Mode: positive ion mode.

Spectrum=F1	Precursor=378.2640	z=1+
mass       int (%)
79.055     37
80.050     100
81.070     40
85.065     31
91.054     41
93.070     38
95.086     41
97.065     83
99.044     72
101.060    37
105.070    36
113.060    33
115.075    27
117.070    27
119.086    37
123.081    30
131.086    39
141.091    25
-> The ion is C22H36NO4+. Retention 10.1 min.
Fragment ions: 141.091 C8H13O2+; 131.086 C10H11+; 123.081 C8H11O+; 119.086 C9H11+; 117.070 C9H9+; 115.075 C6H11O2+; 113.060 C6H9O2+; 105.070 C8H9+; 101.060 C5H9O2+; 99.044 C5H7O2+; 97.065 C6H9O+; 95.086 C7H11+; 93.070 C7H9+; 91.054 C7H7+; 85.065 C5H9O+; 81.070 C6H9+; 80.050 C5H6N+; 79.055 C6H7+

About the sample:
Organism listed for the study: Coral
Acquired on: Q Exactive
Study design: Non-targeted metabolomics of coral fractions separated into mitochondria and algal symbiont organelle preparations. Samples include whole coral, mitochondrial and symbiont fractions, some at several time points (T1, T2, T4, T16).
Dataset: Coral Organelles
Tags: Coral, non-targted metabolomics
